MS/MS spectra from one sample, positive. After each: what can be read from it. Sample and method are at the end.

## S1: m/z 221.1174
85.029: 100 <C4H5O2+> | 90.977: 7 | 93.070: 3 | 95.086: 7 <C7H11+> | 121.065: 7 <C8H9O+> | 135.080: 8 <C9H11O+ loss of C4H6O2> | 137.096: 22 <C9H13O+ loss of C4H4O2> | 161.096: 37 <C11H13O+ loss of C2H4O2> | 163.075: 11 <C10H11O2+ loss of C3H6O> | 175.112: 3 |
179.107: 5 <C11H15O2+ loss of C2H2O> | 203.107: 6 <C13H15O2+ loss of H2O> | 221.117: 9 <C13H17O3+ (precursor)>
Best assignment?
Ion formula C13H17O3+; adduct and structure open. (p = 1.00). Elutes at 8.2 min.

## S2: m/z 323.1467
95.086: 4 <C7H11+> | 99.044: 4 <C5H7O2+> | 107.086: 5 <C8H11+> | 109.101: 4 <C8H13+> | 119.085: 4 <C9H11+> | 121.101: 8 <C9H13+> | 123.042: 6 <C5H8NaO2+> | 123.080: 4 | 133.101: 4 <C10H13+> | 137.096: 4 <C9H13O+> |
159.117: 4 <C12H15+> | 177.090: 7 <C9H14NaO2+> | 193.083: 7 <C9H14NaO3+> | 209.079: 8 <C9H14NaO4+> | 235.131: 18 <C12H20NaO3+ loss of C3H4O3> | 237.110: 4 <C11H18NaO4+ loss of C4H6O2> | 263.126: 4 <C13H20NaO4+ loss of C2H4O2> | 265.105: 27 <C12H18NaO5+ loss of C3H6O> | 277.179: 4 | 287.164: 4 |
305.174: 5 | 323.147: 100 <C15H24NaO6+ (precursor)>
Annotation?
Ion C15H24NaO6+, likely [M+Na]+ of C15H24O6; structure open. (p = 0.96). Elutes at 8.9 min.

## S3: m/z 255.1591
95.086: 5 <C7H11+> | 109.101: 19 <C8H13+> | 111.080: 3 | 125.096: 5 <C8H13O+> | 135.080: 4 <C9H11O+> | 137.096: 7 <C9H13O+> | 139.075: 13 <C8H11O2+> | 149.133: 12 <C11H17+> | 151.148: 12 <C11H19+> | 167.143: 9 <C11H19O+ loss of C3H4O3> |
191.143: 4 <C13H19O+ loss of CH2O2 + H2O> | 193.159: 4 | 195.138: 100 <C12H19O2+ loss of C2H4O2> | 255.160: 10 <C14H23O4+ (precursor)>
Annotation?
Ion formula C14H23O4+; adduct and structure open. (p = 0.99). Elutes at 8.4 min.

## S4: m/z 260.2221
88.076: 43 <C4H10NO+> | 95.086: 20 <C7H11+> | 97.065: 16 <C6H9O+> | 106.086: 100 <C4H12NO2+> | 109.065: 21 <C7H9O+> | 109.101: 18 <C8H13+> | 113.060: 11 <C6H9O2+> | 115.075: 10 <C6H11O2+> | 121.101: 16 <C9H13+> | 123.081: 22 |
125.060: 11 <C7H9O2+> | 137.096: 24 <C9H13O+> | 165.091: 18 | 165.128: 12 <C11H17O+ loss of C3H13NO2> | 167.070: 11 | 169.086: 10 | 179.106: 11 | 183.102: 17 | 185.081: 12 | 199.169: 21 <C12H23O2+ loss of C2H7NO> |
207.102: 9 | 225.112: 13
Identity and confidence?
Ion formula C14H30NO3+; adduct and structure open. Likely class: Fatty Acyls. (p = 1.00). Elutes at 8.4 min.

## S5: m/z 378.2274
93.070: 20 <C7H9+> | 95.049: 70 <C6H7O+> | 95.086: 39 <C7H11+> | 97.065: 12 <C6H9O+> | 99.044: 10 <C5H7O2+> | 107.086: 45 <C8H11+> | 121.101: 29 <C9H13+> | 123.080: 29 | 135.080: 11 <C9H11O+> | 137.096: 20 <C9H13O+> |
139.112: 33 <C9H15O+> | 140.107: 16 <C8H14NO+> | 157.101: 10 <C12H13+> | 163.112: 36 <C11H15O+> | 165.091: 100 <C10H13O2+> | 175.085: 15 | 179.107: 18 <C11H15O2+> | 189.091: 10 <C12H13O2+> | 285.185: 15 <C19H25O2+ loss of C2H7NO3> | 343.191: 11 <C21H27O4+ loss of H2O + NH3> |
360.219: 23 | 378.230: 37 <C21H32NO5+ (precursor)>
Best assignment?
Ion formula C21H32NO5+; adduct and structure open. (p = 0.97). Elutes at 8.2 min.

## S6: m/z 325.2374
83.086: 26 <C6H11+> | 85.065: 30 <C5H9O+> | 95.086: 41 <C7H11+> | 105.070: 39 <C8H9+> | 107.085: 34 <C8H11+> | 119.085: 38 <C9H11+> | 121.101: 32 <C9H13+> | 131.085: 30 <C10H11+> | 145.101: 41 <C11H13+> | 147.117: 28 <C11H15+> |
159.117: 58 <C12H15+> | 161.132: 58 <C12H17+> | 173.132: 62 <C13H17+> | 185.133: 54 | 187.148: 41 | 197.133: 40 | 205.122: 42 | 233.153: 27 | 259.206: 91 <C18H27O+ loss of CH6O3> | 271.206: 80 <C19H27O+ loss of 3 H2O> |
289.216: 100 <C19H29O2+ loss of 2 H2O> | 307.227: 34 <C19H31O3+ loss of H2O>
Best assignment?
Ion formula C19H33O4+; adduct and structure open. (p = 0.99). Elutes at 8.5 min.

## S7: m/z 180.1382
97.991: 5 | 110.060: 1 | 111.068: 1 | 116.002: 4 | 124.076: 18 <C7H10NO+ loss of C4H8> | 134.013: 1 | 136.075: 1 <C8H10NO+ loss of C3H8> | 137.084: 13 <C8H11NO+•> | 138.091: 2 <C8H12NO+ loss of C3H6> | 180.138: 100 <C11H18NO+ (precursor)>
Which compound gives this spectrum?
Ion formula C11H18NO+; adduct and structure open. (p = 1.00). Elutes at 8.7 min.

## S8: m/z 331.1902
95.086: 6 <C7H11+> | 109.101: 36 <C8H13+> | 111.117: 29 <C8H15+> | 121.101: 5 <C9H13+> | 123.043: 5 <C7H7O2+> | 123.080: 7 | 145.101: 7 <C11H13+> | 159.080: 26 <C11H11O+> | 169.101: 5 <C13H13+> | 173.096: 6 <C12H13O+> |
183.117: 7 <C14H15+> | 185.097: 16 <C13H13O+> | 199.111: 5 <C14H15O+> | 203.070: 14 <C12H11O3+> | 225.163: 10 <C17H21+> | 267.174: 7 <C19H23O+ loss of CH2O2 + H2O> | 269.190: 19 <C19H25O+ loss of CH2O3> | 271.170: 7 <C18H23O2+ loss of C2H4O2> | 285.185: 12 <C19H25O2+ loss of CH2O2> | 295.169: 8 <C20H23O2+ loss of 2 H2O> |
313.179: 20 <C20H25O3+ loss of H2O> | 331.189: 100 <C20H27O4+ (precursor)>
What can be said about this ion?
Ion formula C20H27O4+; adduct and structure open. (p = 1.00). Elutes at 9.0 min.

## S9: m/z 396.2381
81.070: 20 <C6H9+> | 83.049: 87 <C5H7O+> | 95.049: 33 <C6H7O+> | 95.086: 43 <C7H11+> | 97.065: 28 <C6H9O+> | 99.044: 19 <C5H7O2+> | 107.086: 42 <C8H11+> | 109.101: 22 <C8H13+> | 121.101: 31 <C9H13+> | 123.081: 38 |
139.112: 29 <C9H15O+> | 163.112: 32 <C11H15O+> | 165.091: 69 <C10H13O2+> | 179.143: 28 <C12H19O+> | 187.148: 27 <C14H19+> | 215.144: 45 <C15H19O+> | 233.154: 100 <C15H21O2+> | 360.217: 22 <C21H30NO4+ loss of 2 H2O> | 361.162: 24 | 361.201: 21 <C21H29O5+ loss of H2O + NH3> |
378.231: 22 | 379.174: 18
What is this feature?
Ion formula C21H34NO6+; adduct and structure open. (p = 1.00). Elutes at 8.3 min.

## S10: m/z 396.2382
81.070: 6 <C6H9+> | 83.049: 84 <C5H7O+> | 93.070: 10 <C7H9+> | 95.049: 48 <C6H7O+> | 95.086: 26 <C7H11+> | 97.065: 8 <C6H9O+> | 107.086: 11 <C8H11+> | 115.075: 10 <C6H11O2+> | 121.101: 25 <C9H13+> | 123.080: 13 |
137.096: 17 <C9H13O+> | 139.112: 40 <C9H15O+> | 140.107: 10 <C8H14NO+> | 143.070: 9 <C7H11O3+> | 156.138: 9 <C9H18NO+> | 163.112: 8 <C11H15O+> | 165.091: 100 <C10H13O2+> | 179.143: 28 <C12H19O+> | 214.144: 7 <C11H20NO3+> | 360.218: 9 <C21H30NO4+ loss of 2 H2O> |
378.228: 24 <C21H32NO5+ loss of H2O> | 396.241: 16 <C21H34NO6+ (precursor)>
Annotation?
Ion formula C21H34NO6+; adduct and structure open. (p = 1.00). Elutes at 8.8 min.

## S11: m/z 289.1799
90.977: 57 | 95.085: 18 <C7H11+> | 99.044: 18 <C5H7O2+> | 107.086: 19 <C8H11+> | 109.065: 34 <C7H9O+> | 119.085: 18 <C9H11+> | 133.101: 21 <C10H13+> | 135.080: 14 <C9H11O+> | 145.101: 18 <C11H13+> | 151.075: 17 <C9H11O2+> |
159.117: 14 <C12H15+> | 161.096: 16 <C11H13O+> | 187.111: 16 <C13H15O+> | 189.127: 15 <C13H17O+> | 213.128: 16 <C15H17O+ loss of C3H8O2> | 220.935: 16 | 229.122: 22 <C15H17O2+ loss of C3H8O> | 229.159: 17 <C16H21O+ loss of C2H4O2> | 243.138: 15 <C16H19O2+ loss of C2H6O> | 271.134: 20 |
271.169: 64 <C18H23O2+ loss of H2O> | 289.179: 100 <C18H25O3+ (precursor)>
What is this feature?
Ion formula C18H25O3+; adduct and structure open. (p = 1.00). Elutes at 8.4 min.

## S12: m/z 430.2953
79.054: 7 <C6H7+> | 81.034: 10 <C5H5O+> | 81.070: 8 <C6H9+> | 93.070: 14 <C7H9+> | 94.065: 7 <C6H8N+> | 95.049: 19 <C6H7O+> | 95.085: 8 <C7H11+> | 96.081: 86 <C6H10N+> | 97.065: 8 <C6H9O+> | 107.086: 13 <C8H11+> |
109.065: 18 <C7H9O+> | 109.101: 12 <C8H13+> | 112.076: 86 <C6H10NO+> | 119.086: 10 <C9H11+> | 121.065: 10 <C8H9O+> | 121.101: 13 <C9H13+> | 123.080: 8 | 124.075: 9 <C7H10NO+> | 126.091: 7 <C7H12NO+> | 133.101: 9 <C10H13+> |
145.101: 8 <C11H13+> | 430.296: 100 <C26H40NO4+ (precursor)>
Best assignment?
Ion formula C26H40NO4+; adduct and structure open. (p = 1.00). Elutes at 8.2 min.

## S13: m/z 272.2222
81.070: 7 <C6H9+> | 83.086: 5 <C6H11+> | 95.086: 13 <C7H11+> | 97.101: 4 | 107.086: 4 <C8H11+> | 109.101: 10 <C8H13+> | 121.101: 8 <C9H13+> | 124.112: 3 | 135.117: 8 <C10H15+> | 138.128: 6 <C9H16N+> |
149.132: 3 | 152.143: 7 <C10H18N+> | 166.159: 4 <C11H20N+> | 191.179: 10 <C14H23+ loss of CH7NO3> | 195.138: 6 <C12H19O2+ loss of C3H11NO> | 208.206: 22 <C14H26N+ loss of CH2O2 + H2O> | 209.190: 5 <C14H25O+ loss of CH5NO2> | 218.190: 3 | 226.217: 4 | 236.201: 5 <C15H26NO+ loss of 2 H2O> |
254.212: 100 <C15H28NO2+ loss of H2O> | 255.159: 5
Which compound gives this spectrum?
Ion C15H30NO3+, likely [M+H]+ of C15H29NO3; structure open. (p = 0.98). Elutes at 8.8 min.
Candidates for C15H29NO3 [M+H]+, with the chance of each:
0.16 15-amino-15-oxopentadecanoic acid, NC(=O)CCCCCCCCCCCCCC(=O)O (in silico)
0.84 something else

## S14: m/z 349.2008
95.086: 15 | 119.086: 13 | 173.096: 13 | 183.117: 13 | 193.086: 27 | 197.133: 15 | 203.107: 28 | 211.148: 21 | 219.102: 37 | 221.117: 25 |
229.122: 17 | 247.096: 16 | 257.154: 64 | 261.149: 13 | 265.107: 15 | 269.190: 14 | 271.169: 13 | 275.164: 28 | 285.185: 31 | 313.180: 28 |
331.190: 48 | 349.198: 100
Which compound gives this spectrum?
No confident match or formula. Elutes at 8.9 min.

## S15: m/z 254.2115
79.055: 8 <C6H7+> | 81.070: 20 <C6H9+> | 83.086: 13 <C6H11+> | 93.070: 10 <C7H9+> | 95.086: 24 <C7H11+> | 107.085: 15 <C8H11+> | 109.101: 18 <C8H13+> | 110.105: 8 | 119.086: 8 <C9H11+> | 121.101: 23 <C9H13+> |
125.096: 9 <C8H13O+> | 135.117: 17 <C10H15+> | 137.096: 9 <C9H13O+> | 138.128: 10 <C9H16N+> | 152.143: 12 <C10H18N+> | 176.115: 9 | 191.143: 12 <C13H19O+ loss of C2H9NO> | 191.179: 9 <C14H23+ loss of CH5NO2> | 208.206: 40 <C14H26N+ loss of CH2O2> | 219.137: 9 |
237.148: 22 | 254.212: 100 <C15H28NO2+ (precursor)>
What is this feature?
Ion formula C15H28NO2+; adduct and structure open. (p = 0.99). Elutes at 8.8 min.

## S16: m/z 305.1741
81.070: 9 <C6H9+> | 95.086: 12 <C7H11+> | 107.085: 11 <C8H11+> | 109.065: 21 <C7H9O+> | 109.101: 10 <C8H13+> | 119.085: 13 <C9H11+> | 121.101: 11 <C9H13+> | 145.101: 10 <C11H13+> | 157.102: 12 <C12H13+> | 159.117: 12 <C12H15+> |
161.096: 11 <C11H13O+> | 171.117: 12 <C13H15+> | 185.132: 10 <C14H17+> | 199.148: 11 | 201.127: 11 <C14H17O+> | 203.143: 9 <C14H19O+> | 241.159: 11 <C17H21O+ loss of CH2O2 + H2O> | 245.154: 15 <C16H21O2+ loss of C2H4O2> | 259.169: 23 <C17H23O2+ loss of CH2O2> | 269.153: 11 <C18H21O2+ loss of 2 H2O> |
287.164: 33 <C18H23O3+ loss of H2O> | 305.172: 100 <C18H25O4+ (precursor)>
Which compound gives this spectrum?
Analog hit: parthenolide | C=C1C(=O)OC2C1CCC(C)=CCCC1(C)OC21 | [M+H]+ | delta +56.0262 | +C3H4O. (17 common, 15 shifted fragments) Ion C18H25O4+, neutral C18H24O4. The formula is firmer than the structure. Elutes at 8.2 min.

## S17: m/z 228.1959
81.070: 41 <C6H9+> | 83.086: 38 <C6H11+> | 93.070: 10 <C7H9+> | 95.086: 100 <C7H11+> | 97.065: 8 <C6H9O+> | 97.101: 25 <C7H13+> | 100.112: 22 <C6H14N+> | 101.115: 22 | 105.070: 8 <C8H9+> | 107.085: 9 <C8H11+> |
109.101: 64 <C8H13+> | 111.080: 10 <C7H11O+> | 119.086: 17 <C9H11+> | 133.101: 24 <C10H13+ loss of C3H13NO2> | 137.096: 8 | 147.117: 13 <C11H15+ loss of C2H11NO2> | 151.148: 14 <C11H19+ loss of C2H7NO2> | 175.148: 67 <C13H19+ loss of 2 H2O + NH3> | 193.159: 29 <C13H21O+ loss of H2O + NH3> | 210.168: 12 |
211.169: 9 <C13H23O2+ loss of NH3> | 228.197: 9 <C13H26NO2+ (precursor)>
Identity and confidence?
Ion formula C13H26NO2+; adduct and structure open. Likely class: Fatty Acyls. (p = 1.00). Elutes at 8.3 min.

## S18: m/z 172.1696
95.086: 1 | 109.101: 6 <C8H13+ loss of C2H9NO> | 116.107: 18 <C6H14NO+ loss of C4H8> | 130.159: 18 <C8H20N+ loss of C2H2O> | 148.977: 1 | 155.106: 1 | 172.170: 100 <C10H22NO+ (precursor)>
What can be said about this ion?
Ion C10H22NO+, likely [M+H]+ of C10H21NO; structure open. (p = 0.97). Elutes at 8.4 min.
Candidates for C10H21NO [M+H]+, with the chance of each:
0.14 N,N-Dibutylacetamide, CCCCN(CCCC)C(C)=O
0.86 something else

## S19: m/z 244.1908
81.070: 6 <C6H9+> | 83.086: 8 <C6H11+> | 93.070: 6 <C7H9+> | 95.086: 4 | 97.065: 4 | 107.086: 5 <C8H11+> | 111.080: 4 | 121.101: 4 <C9H13+> | 149.133: 28 <C11H17+ loss of C2H9NO3> | 159.117: 5 <C12H15+ loss of CH11NO3> |
166.159: 20 <C11H20N+ loss of C2H6O3> | 167.143: 14 <C11H19O+ loss of C2H7NO2> | 177.127: 4 <C12H17O+ loss of CH9NO2> | 184.170: 5 <C11H22NO+ loss of C2H4O2> | 194.154: 5 <C12H20NO+ loss of CH6O2> | 212.165: 100 <C12H22NO2+ loss of CH4O>
Best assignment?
Ion C13H26NO3+, likely [M+H]+ of C13H25NO3; structure open. (p = 1.00). Elutes at 8.3 min.

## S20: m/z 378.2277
81.070: 6 <C6H9+> | 93.070: 12 <C7H9+> | 95.049: 67 <C6H7O+> | 95.086: 22 <C7H11+> | 97.065: 8 <C6H9O+> | 99.044: 8 <C5H7O2+> | 101.060: 3 | 107.086: 4 <C8H11+> | 109.065: 4 | 113.060: 4 |
121.101: 29 <C9H13+> | 123.081: 8 | 137.096: 20 <C9H13O+> | 139.112: 36 <C9H15O+> | 156.139: 6 <C9H18NO+> | 165.091: 100 <C10H13O2+> | 214.144: 6 <C11H20NO3+> | 223.096: 5 <C12H15O4+> | 250.150: 6 | 261.185: 3 |
337.178: 10 | 361.168: 4
Annotation?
Ion formula C21H32NO5+; adduct and structure open. (p = 1.00). Elutes at 8.8 min.

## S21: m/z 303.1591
83.086: 9 <C6H11+> | 107.085: 6 <C8H11+> | 151.076: 5 <C9H11O2+> | 159.081: 4 <C11H11O+> | 161.060: 6 <C10H9O2+> | 161.096: 7 <C11H13O+> | 175.112: 6 <C12H15O+> | 177.055: 5 <C10H9O3+> | 187.075: 5 <C12H11O2+> | 201.091: 15 <C13H13O2+> |
202.099: 18 <C13H14O2+•> | 203.107: 28 <C13H15O2+> | 209.096: 3 <C15H13O+ loss of C3H10O3> | 219.138: 4 <C14H19O2+ loss of C4H4O2> | 225.127: 3 <C16H17O+ loss of C2H6O3> | 227.107: 15 <C15H15O2+ loss of C3H8O2> | 243.138: 13 <C16H19O2+ loss of C2H4O2> | 245.117: 67 <C15H17O3+ loss of C3H6O> | 257.154: 4 <C17H21O2+ loss of CH2O2> | 261.148: 16 <C16H21O3+ loss of C2H2O> |
285.148: 5 <C18H21O3+ loss of H2O> | 303.159: 100 <C18H23O4+ (precursor)>
Annotation?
Ion formula C18H23O4+; adduct and structure open. (p = 1.00). Elutes at 8.8 min.

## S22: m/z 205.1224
107.049: 15 <C7H7O+ loss of C6H10O> | 121.065: 23 <C8H9O+ loss of C5H8O> | 122.073: 100 <C8H10O+•> | 145.101: 3 | 159.117: 5 <C12H15+ loss of CH2O2> | 163.112: 4 | 205.122: 18 <C13H17O2+ (precursor)>
Best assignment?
Ion formula C13H17O2+; adduct and structure open. (p = 1.00). Elutes at 9.0 min.

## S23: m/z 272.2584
86.059: 5 <C4H8NO+> | 100.076: 13 <C5H10NO+> | 111.044: 3 | 195.138: 5 | 254.248: 100 <C16H32NO+ loss of H2O> | 272.259: 33 <C16H34NO2+ (precursor)>
Which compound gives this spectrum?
Ion C16H34NO2+, likely [M+H]+ of C16H33NO2; structure open. (p = 0.90). Elutes at 9.0 min.

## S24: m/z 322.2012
83.049: 6 <C5H7O+> | 97.065: 5 <C6H9O+> | 99.044: 5 <C5H7O2+> | 111.080: 4 <C7H11O+> | 113.060: 3 | 119.086: 7 <C9H11+> | 173.096: 3 | 187.112: 9 <C13H15O+> | 189.127: 3 | 227.143: 6 <C16H19O+ loss of C2H9NO3> |
241.159: 6 <C17H21O+ loss of CH7NO3> | 249.147: 4 | 259.169: 5 <C17H23O2+ loss of CH5NO2> | 269.154: 6 <C18H21O2+ loss of 2 H2O + NH3> | 287.164: 100 <C18H23O3+ loss of H2O + NH3> | 305.174: 30 <C18H25O4+ loss of NH3> | 322.202: 16 <C18H28NO4+ (precursor)>
Which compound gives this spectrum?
Ion C18H28NO4+, likely [M+NH4]+ of C18H24O4; structure open. (p = 0.97). Elutes at 8.5 min.
Candidates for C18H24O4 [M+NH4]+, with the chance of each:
0.14 CC1=CC(=O)C(C)(CCC(=O)O)C2C3CC4CC12CC4(C)O3
0.13 CC(C=CC1(O)C(C)=C(C2CC2)C(=O)CC1(C)C)=CC(=O)O
0.06 C=CCC1=C(C)C(O)(C=CC(C)=CC(=O)O)C(C)(C)CC1=O
0.06 CC12CCC34CC3(CC(=O)O)C(=O)CCC4C1(C)CCC2=O
0.61 something else

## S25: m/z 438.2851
81.070: 5 <C6H9+> | 93.070: 4 | 95.049: 3 | 95.086: 11 <C7H11+> | 97.065: 4 <C6H9O+> | 109.065: 12 <C7H9O+> | 111.080: 5 <C7H11O+> | 179.107: 4 | 189.127: 5 <C13H17O+> | 207.138: 7 <C13H19O2+> |
224.165: 7 <C13H22NO2+> | 242.175: 26 <C13H24NO3+> | 292.191: 3 | 352.249: 3 | 366.244: 6 <C24H32NO2+ loss of H8O4> | 384.254: 21 <C24H34NO3+ loss of 3 H2O> | 402.264: 100 <C24H36NO4+ loss of 2 H2O> | 420.275: 77 <C24H38NO5+ loss of H2O>
What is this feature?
Ion formula C24H40NO6+; adduct and structure open. (p = 1.00). Elutes at 8.9 min.

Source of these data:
Source given for the study: environmental samples
Instrument: Q Exactive
Extract: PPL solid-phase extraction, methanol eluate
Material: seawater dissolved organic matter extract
Setting: dark incubation experiment
Time: initial
Data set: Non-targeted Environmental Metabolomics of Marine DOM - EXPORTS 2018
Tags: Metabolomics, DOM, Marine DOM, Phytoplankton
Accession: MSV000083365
